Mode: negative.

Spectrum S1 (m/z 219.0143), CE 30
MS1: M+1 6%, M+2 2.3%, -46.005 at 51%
{[99.0076,100] C4H3O3-;[87.0074,91] C3H3O3-;[129.0183,55] C5H5O4- loss of C2H2O4;[111.0080,43] C5H3O3-;[85.0282,37] C4H5O2-;[57.0333,35] C3H5O-;[71.0125,27] C3H3O2-;[73.0283,23] C3H5O2-;[217.0887,20];[83.0126,14] C4H3O2-;[217.0666,11];[112.8618,7];[160.8408,7];[68.9972,6] C3HO2-}
Identity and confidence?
Composition C7H7O8-; not identified further. Confidence 0.99. RT = 1.8 min

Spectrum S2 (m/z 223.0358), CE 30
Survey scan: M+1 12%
{[136.0030,100];[223.0367,31];[80.0129,19] C4H2NO-;[108.0078,7];[208.0376,6];[164.0477,4];[166.0143,3];[176.8361,3];[52.0180,2];[218.1761,2];[149.0240,1];[218.1547,1];[208.0010,1]}
What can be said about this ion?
Tentative composition C9H7N2O5-. Confidence 0.55. RT = 1.8 min

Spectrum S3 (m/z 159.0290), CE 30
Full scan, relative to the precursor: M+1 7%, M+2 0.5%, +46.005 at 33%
{[57.0333,100] C3H5O-;[111.0076,90] C5H3O3- loss of CH4O2;[85.0282,71] C4H5O2- loss of C2H2O3;[141.0183,68] C6H5O4- loss of H2O;[87.0076,62] C3H3O3- loss of C3H4O2;[129.0183,58] C5H5O4- loss of CH2O;[115.0754,40];[71.0126,27];[83.0126,27];[97.0281,22] C5H5O2- loss of CH2O3;[69.0331,14] C4H5O- loss of C2H2O4;[99.0075,14] C4H3O3- loss of C2H4O2;[159.0288,13] C6H7O5- (precursor);[97.0648,8]}
Which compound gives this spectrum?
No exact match. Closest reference: Citric acid, O=C(O)CC(O)(CC(=O)O)C(=O)O ([M-H]- 191.0197), shifted by -31.9898 (-O2). Likely C6H8O5, observed as [M-H]-. Treat the relationship as a lead only. RT = 1.9 min

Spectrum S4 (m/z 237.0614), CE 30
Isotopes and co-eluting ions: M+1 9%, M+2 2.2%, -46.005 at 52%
{[129.0183,100] C5H5O4-;[159.0291,55] C6H7O5- loss of C2H6O3;[89.0596,45] C4H9O2-;[111.0078,44] C5H3O3-;[121.0285,44] C7H5O2-;[57.0331,39] C3H5O-;[141.0177,28] C6H5O4- loss of C2H8O4;[99.0075,16] C4H3O3-;[216.9603,16];[61.9871,8];[85.0283,8] C4H5O2-;[89.0232,7] C3H5O3-;[191.0555,6] C7H11O6- loss of CH2O2}
Best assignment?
Composition C8H13O8-; not identified further. Confidence 1.00. RT = 1.9 min

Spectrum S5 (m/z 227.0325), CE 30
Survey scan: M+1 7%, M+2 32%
{[112.9869,100] C4HO4-;[99.0073,97] C4H3O3-;[111.0077,53] C5H3O3-;[72.9919,48] C2HO3-;[129.0188,19] C5H5O4- loss of C2H7ClO2;[71.0125,17] C3H3O2-;[57.0332,16] C3H5O-;[200.0459,12];[60.9699,12];[126.9030,11];[180.8298,10];[80.0573,10]}
Identity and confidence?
Ion C7H12ClO6-, likely [M+Cl]- of C7H12O6; structure open. This ion alone may not settle the call. Confidence 0.91. RT = 1.9 min

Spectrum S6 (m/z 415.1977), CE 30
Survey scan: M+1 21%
{[89.0230,100] C3H5O3-;[59.0125,97] C2H3O2-;[71.0126,85] C3H3O2-;[119.0334,42] C4H7O4-;[113.0231,41] C5H5O3-;[101.0234,40] C4H5O3-;[72.0353,20]}
Identity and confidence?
Composition C20H31O9-; not identified further. Confidence 1.00. RT = 1.9 min

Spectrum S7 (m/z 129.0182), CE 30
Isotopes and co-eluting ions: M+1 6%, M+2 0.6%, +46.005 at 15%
{[55.0176,100] C3H3O- loss of C2H2O3;[57.0333,5] C3H5O- loss of C2O3;[129.0180,5] C5H5O4- (precursor);[67.0175,4] C4H3O- loss of CH2O3;[80.0271,2];[102.9439,2]}
Which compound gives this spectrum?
Composition C5H5O4-; not identified further. Confidence 0.99. RT = 1.9 min

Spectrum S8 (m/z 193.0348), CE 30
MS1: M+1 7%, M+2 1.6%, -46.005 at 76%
{[129.0183,100] C5H5O4- loss of CH2O2 + H2O;[147.0289,42] C5H7O5- loss of CH2O2;[55.0176,23] C3H3O-;[75.0075,9] C2H3O3-;[85.0282,6] C4H5O2-;[57.0332,5] C3H5O-;[99.0075,2];[71.0125,2];[101.0232,2];[134.0372,1];[59.0123,1]}
Best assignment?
Composition C6H9O7-; not identified further. Confidence 1.00. RT = 1.9 min

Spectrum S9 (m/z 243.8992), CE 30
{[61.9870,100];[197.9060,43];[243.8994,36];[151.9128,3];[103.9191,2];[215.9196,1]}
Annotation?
Unknown. RT = 1.9 min

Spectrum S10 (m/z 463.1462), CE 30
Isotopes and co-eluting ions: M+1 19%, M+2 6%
{[59.0125,100] C2H3O2-;[89.0232,99] C3H5O3-;[71.0126,65] C3H3O2-;[101.0233,59] C4H5O3-;[61.9870,58];[119.0341,37] C4H7O4-;[153.0548,35] C8H9O3-;[179.0551,30] C6H11O6-;[113.0234,22] C5H5O3-;[87.0075,14] C3H3O3-;[161.0449,7] C6H9O5-;[143.0342,6] C6H7O4-;[219.8410,4];[131.0341,4]}
Annotation?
Composition C19H27O13-; not identified further. Confidence 0.99. RT = 2.0 min

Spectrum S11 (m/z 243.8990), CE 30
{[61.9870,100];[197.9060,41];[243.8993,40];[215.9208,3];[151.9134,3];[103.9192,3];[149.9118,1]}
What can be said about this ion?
Not annotated. RT = 2.1 min

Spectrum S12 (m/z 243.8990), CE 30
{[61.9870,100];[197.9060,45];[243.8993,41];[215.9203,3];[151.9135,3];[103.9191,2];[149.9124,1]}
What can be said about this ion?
Unknown. RT = 2.1 min

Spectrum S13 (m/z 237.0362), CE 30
{[61.9870,100];[87.0075,40] C3H3O3-;[115.9195,28];[100.9322,12];[144.9223,12];[116.9275,6];[84.0078,5] C3H2NO2-;[147.0291,3];[129.0183,3];[136.8619,2];[174.0399,2];[126.0183,2];[201.9689,1];[229.7658,1]}
Which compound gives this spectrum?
Composition C6H9N2O8-; not identified further. Likely class: Organooxygen compounds. Confidence 0.96. RT = 2.2 min

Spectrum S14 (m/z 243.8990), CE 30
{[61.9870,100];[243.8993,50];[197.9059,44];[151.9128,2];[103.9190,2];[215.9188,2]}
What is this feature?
Not annotated. RT = 2.3 min

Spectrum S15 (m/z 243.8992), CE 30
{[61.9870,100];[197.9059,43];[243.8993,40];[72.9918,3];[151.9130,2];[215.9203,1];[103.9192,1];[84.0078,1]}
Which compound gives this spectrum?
No annotation. RT = 2.5 min

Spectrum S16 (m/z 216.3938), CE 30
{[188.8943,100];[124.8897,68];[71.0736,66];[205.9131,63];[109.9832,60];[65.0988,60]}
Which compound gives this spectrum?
Unassigned. RT = 2.7 min

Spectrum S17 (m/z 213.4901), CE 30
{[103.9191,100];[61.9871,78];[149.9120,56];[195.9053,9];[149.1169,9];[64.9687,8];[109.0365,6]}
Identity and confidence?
No confident match or formula. RT = 2.7 min

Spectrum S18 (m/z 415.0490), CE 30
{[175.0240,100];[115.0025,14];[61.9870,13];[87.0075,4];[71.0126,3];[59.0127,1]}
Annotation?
Unassigned. RT = 2.8 min

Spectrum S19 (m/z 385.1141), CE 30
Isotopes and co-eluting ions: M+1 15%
{[205.0502,100] C11H9O4-;[190.0266,28];[223.0610,14];[59.0125,6] C2H3O2-;[247.0614,5];[164.0471,4];[385.1141,4] C17H21O10- (precursor);[71.0125,3];[265.0717,3];[89.0232,3];[179.0706,2];[221.0815,2];[101.0233,2];[113.0232,1]}
Annotation?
Ion C17H21O10-, likely [M-H]- of C17H22O10; structure open. Likely class: Cinnamic acids and derivatives. Confidence 1.00. RT = 2.9 min.
Candidates for C17H22O10 [M-H]-, with the chance of each: Sinapoylhexoside, COc1cc(C=CC(=O)OC2OC(CO)C(O)C(O)C2O)cc(OC)c1O 0.22; COc1cc(C=CC(=O)OC2C(O)OC(CO)C(O)C2O)cc(OC)c1O (in silico) 0.12; COc1cc(C=CC(=O)OC2C(O)C(O)OC(CO)C2O)cc(OC)c1O 0.04; COc1cc(C=CC(=O)OCC2OC(O)C(O)C(O)C2O)cc(OC)c1O 0.03; not listed 0.59

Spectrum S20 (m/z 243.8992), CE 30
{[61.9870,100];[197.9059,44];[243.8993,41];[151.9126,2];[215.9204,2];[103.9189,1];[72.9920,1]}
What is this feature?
No annotation. RT = 3.1 min

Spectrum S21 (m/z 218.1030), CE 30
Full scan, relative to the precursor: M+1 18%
{[88.0391,100] C3H6NO2-;[146.0813,54] C6H12NO3- (piece *NC(=O)C(O)C(C)(C)CO);[218.1031,37] C9H16NO5- (precursor);[71.0126,9] C3H3O2-;[71.0490,4] C4H7O- (piece *C(C)(C)CO);[116.0707,1] C5H10NO2-}
Annotation?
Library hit: pantothenic acid; C9H17NO5; [M-H]-; OC(=O)CCNC(=O)C(O)C(C)(C)CO. (Organic oxygen compounds / Organooxygen compounds). RT = 3.3 min

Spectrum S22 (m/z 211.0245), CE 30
{[167.0342,100] C8H7O4- loss of CO2;[123.0440,77] C7H7O2- loss of C2O4;[211.0247,16] C9H7O6- (precursor);[122.0363,8];[108.0205,6];[109.0285,6] C6H5O2-;[137.0234,5] C7H5O3- loss of C2H2O3;[99.0438,2];[167.0003,1]}
Identity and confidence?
Ion C9H7O6-, likely [M-H]- of C9H8O6; structure open. Likely class: Benzene and substituted derivatives. Confidence 0.98. RT = 3.4 min.
Candidates for C9H8O6 [M-H]-, with the chance of each: 4-(carboxymethyl)-2,5-dihydroxybenzoic acid, O=C(O)Cc1cc(O)c(C(=O)O)cc1O 0.35; O=C(O)C(C(=O)O)c1ccc(O)c(O)c1 (in silico) 0.06; 2-(carboxymethyl)-4,5-dihydroxybenzoic acid, O=C(O)Cc1cc(O)c(O)cc1C(=O)O 0.05; not listed 0.54

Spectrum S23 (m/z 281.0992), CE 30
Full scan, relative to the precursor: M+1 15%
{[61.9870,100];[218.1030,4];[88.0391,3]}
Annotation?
Composition C9H17N2O8-; not identified further. Confidence 0.96. RT = 3.4 min

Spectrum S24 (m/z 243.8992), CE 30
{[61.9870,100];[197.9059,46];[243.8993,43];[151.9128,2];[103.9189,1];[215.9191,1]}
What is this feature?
No annotation. RT = 3.6 min

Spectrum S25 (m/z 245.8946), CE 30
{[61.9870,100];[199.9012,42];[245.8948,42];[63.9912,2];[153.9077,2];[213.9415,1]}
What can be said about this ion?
Unassigned. RT = 3.6 min

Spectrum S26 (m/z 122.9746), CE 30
{[79.9561,100];[122.9746,91] C2H3O4S- (precursor);[94.9796,74] CH3O3S- loss of CO;[64.9689,3];[59.0128,1];[66.9871,1]}
Identity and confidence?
Ion C2H3O4S-, likely [M-H]- of C2H4O4S; structure open. Likely class: Organic sulfonic acids and derivatives. Confidence 1.00. RT = 3.8 min.
Candidates for C2H4O4S [M-H]-, with the chance of each: Sulfoacetaldehyde, O=CCS(=O)(=O)O 0.39; oxirane-2-sulfonic acid, O=S(=O)(O)C1CO1 0.04; not listed 0.57

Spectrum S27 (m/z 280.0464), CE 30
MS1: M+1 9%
{[122.0236,100] C6H4NO2-;[179.0702,2];[280.0463,2] C12H10NO7- (precursor);[122.0453,1];[157.0135,1];[78.0337,1];[87.0075,1];[100.0028,1];[164.0472,1];[115.0028,1]}
What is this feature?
Ion C12H10NO7-, likely [M-H]- of C12H11NO7; structure open. Likely class: Pyridines and derivatives. Confidence 0.83. RT = 3.8 min.
Candidates for C12H11NO7 [M-H]-, with the chance of each: O=C1OC(C(O)COC(=O)c2cccnc2)C(O)=C1O 0.46; O=C1OC(C(O)CO)C(OC(=O)c2cccnc2)=C1O 0.24; not listed 0.30

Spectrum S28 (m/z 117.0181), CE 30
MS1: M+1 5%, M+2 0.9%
{[73.0282,100] C3H5O2- loss of CO2;[117.0181,19] C4H5O4- (precursor);[99.0076,9] C4H3O3- loss of H2O}
Best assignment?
Composition C4H5O4-; not identified further. Confidence 1.00. RT = 4.0 min

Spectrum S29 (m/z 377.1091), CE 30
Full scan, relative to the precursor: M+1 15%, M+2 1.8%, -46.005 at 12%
{[168.0420,100];[331.1035,81];[169.0497,43] C8H9O4-;[153.0184,39] C7H5O4-;[167.0341,20] C8H7O4-;[61.9870,13];[161.0447,9] C6H9O5-;[112.9868,9] C4HO4-;[113.0234,9] C5H5O3-;[154.0271,5];[71.0127,4] C3H3O2-;[101.0234,3];[85.0284,3];[100.9208,2]}
Best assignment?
Composition C15H21O11-; not identified further. Likely class: Organooxygen compounds. Confidence 1.00. RT = 4.0 min

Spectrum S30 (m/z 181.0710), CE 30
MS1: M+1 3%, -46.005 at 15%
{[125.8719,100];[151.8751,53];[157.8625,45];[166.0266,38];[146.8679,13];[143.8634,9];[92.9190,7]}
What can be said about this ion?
Not annotated. RT = 4.0 min

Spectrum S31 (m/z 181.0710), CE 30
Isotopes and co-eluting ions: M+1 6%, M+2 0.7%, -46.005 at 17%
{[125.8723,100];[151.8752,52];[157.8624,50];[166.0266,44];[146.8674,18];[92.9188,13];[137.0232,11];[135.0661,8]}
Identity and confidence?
Unknown. RT = 4.1 min

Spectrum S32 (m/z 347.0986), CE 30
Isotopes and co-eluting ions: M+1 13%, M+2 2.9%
{[138.0313,100];[301.0931,71];[139.0390,49] C7H7O3-;[161.0447,36] C6H9O5-;[123.0077,23];[71.0125,18] C3H3O2-;[181.0498,15] C9H9O4-;[101.0234,13] C4H5O3-;[113.0229,11] C5H5O3-;[193.0496,8] C10H9O4-;[73.0283,6] C3H5O2-;[124.0151,6];[137.0235,6] C7H5O3-;[85.0283,4]}
What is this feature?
Composition C14H19O10-; not identified further. Likely class: Organooxygen compounds. Confidence 1.00. RT = 4.1 min

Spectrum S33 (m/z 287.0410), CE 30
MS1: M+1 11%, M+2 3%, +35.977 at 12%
{[175.0240,100] C6H7O6-;[115.0025,58] C4H3O4-;[139.0025,14];[171.0291,14] C7H7O5-;[113.0233,12] C5H5O3-;[111.0074,10] C5H3O3-;[125.0232,10] C6H5O3-;[71.0126,10] C3H3O2-;[169.0133,9] C7H5O5-;[153.0184,9] C7H5O4-;[99.0074,7] C4H3O3-;[112.9868,7] C4HO4-;[135.0290,7] C4H7O5-;[97.0282,6] C5H5O2-}
Which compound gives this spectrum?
Tentative composition C11H11O9-. Confidence 0.76. RT = 4.2 min

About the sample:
Organism: Arabidopsis thaliana
Instrument: Thermo Q Exactive HF hybrid Orbitrap
Material: plant tissue
Method: HILIC amide, negative mode
Title: Arabidopsis Nit1 knockout metabolomics
Repository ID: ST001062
